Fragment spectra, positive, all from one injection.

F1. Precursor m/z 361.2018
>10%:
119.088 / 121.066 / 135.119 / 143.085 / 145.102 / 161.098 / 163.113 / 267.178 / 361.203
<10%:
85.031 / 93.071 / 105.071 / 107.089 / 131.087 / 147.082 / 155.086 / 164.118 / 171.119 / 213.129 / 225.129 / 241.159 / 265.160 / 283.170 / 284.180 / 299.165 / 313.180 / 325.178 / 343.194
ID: [M+H]+ of C21H28O5. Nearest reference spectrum Cortisone, CC12CCC(=O)C=C1CCC1C2C(=O)CC2(C)C1CCC2(O)C(=O)CO; the fit is partial, so an isomer is as likely. Compound class: Lipids and lipid-like molecules > Steroids and steroid derivatives. RT = 251 s.
Assigned peaks: 361.203 precursor; 343.194 C21H27O4+ (H2O lost); 299.165 C19H23O3+ (C2H6O2 lost); 283.170 C19H23O2+ (C2H6O3 lost); 267.178 C19H23O+ (C2H6O4 lost); 265.160 C19H21O+ (C2H8O4 lost); 241.159 C17H21O+; 225.129 C16H17O+; 163.113 C11H15O+; 147.082 C10H11O+; 145.102 C11H13+; 143.085 C11H11+; 121.066 C8H9O+; 105.071 C8H9+; 93.071 C7H9+

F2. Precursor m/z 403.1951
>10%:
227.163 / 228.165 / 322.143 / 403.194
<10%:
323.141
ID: Likely formula C17H32O9 ([M+Na]+, ion C17H32NaO9+). RT = 268 s.
Assigned peaks: 403.194 precursor; 227.163 C11H24NaO3+

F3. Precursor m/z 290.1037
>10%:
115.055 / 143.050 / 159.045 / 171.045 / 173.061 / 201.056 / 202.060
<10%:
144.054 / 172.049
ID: Composition C15H16NO5+; not identified further. Likely class: Carboxylic acids and derivatives. RT = 254 s.
Assigned peaks: 201.056 C12H9O3+ (C3H7NO2 lost); 173.061 C11H9O2+; 171.045 C11H7O2+; 159.045 C10H7O2+; 143.050 C10H7O+; 115.055 C9H7+

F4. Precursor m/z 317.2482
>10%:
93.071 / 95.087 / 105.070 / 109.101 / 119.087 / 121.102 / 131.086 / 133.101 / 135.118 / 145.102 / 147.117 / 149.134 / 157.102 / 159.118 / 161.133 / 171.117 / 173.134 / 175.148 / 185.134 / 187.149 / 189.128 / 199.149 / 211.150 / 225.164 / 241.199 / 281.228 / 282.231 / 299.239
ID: [M+H]+ of C21H32O2. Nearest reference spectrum pregnenolone, CC(=O)C1CCC2C3CC=C4CC(O)CCC4(C)C3CCC12C; the fit is partial, so an isomer is as likely. Class: Lipids and lipid-like molecules / Steroids and steroid derivatives. RT = 259 s.
Assigned peaks: 299.239 C21H31O+ (H2O lost); 281.228 C21H29+ (2 H2O lost); 199.149 C15H19+; 187.149 C14H19+; 185.134 C14H17+; 173.134 C13H17+; 171.117 C13H15+; 161.133 C12H17+; 159.118 C12H15+; 157.102 C12H13+; 149.134 C11H17+; 147.117 C11H15+; 145.102 C11H13+; 135.118 C10H15+; 133.101 C10H13+; 131.086 C10H11+; 121.102 C9H13+; 119.087 C9H11+; 109.101 C8H13+; 105.070 C8H9+; 95.087 C7H11+; 93.071 C7H9+

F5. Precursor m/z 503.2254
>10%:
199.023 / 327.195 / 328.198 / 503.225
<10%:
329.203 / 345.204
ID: Likely formula C25H36O9 ([M+Na]+, ion C25H36NaO9+). RT = 258 s.
Assigned peaks: 503.225 precursor; 327.195 C19H28NaO3+; 199.023 C6H8NaO6+
Structure candidates for C25H36O9 [M+Na]+, most likely first: 0.22 11-Oxo-androsterone glucuronide, CC12CC(=O)C3C(CCC4CC(OC5OC(C(=O)O)C(O)C(O)C5O)CCC43C)C1CCC2=O; 0.78 other

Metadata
Source: Homo sapiens
Acquired on: maXis
Clinical group: pregnant
Treatment: after probiotic supplement
Material: urine
Method: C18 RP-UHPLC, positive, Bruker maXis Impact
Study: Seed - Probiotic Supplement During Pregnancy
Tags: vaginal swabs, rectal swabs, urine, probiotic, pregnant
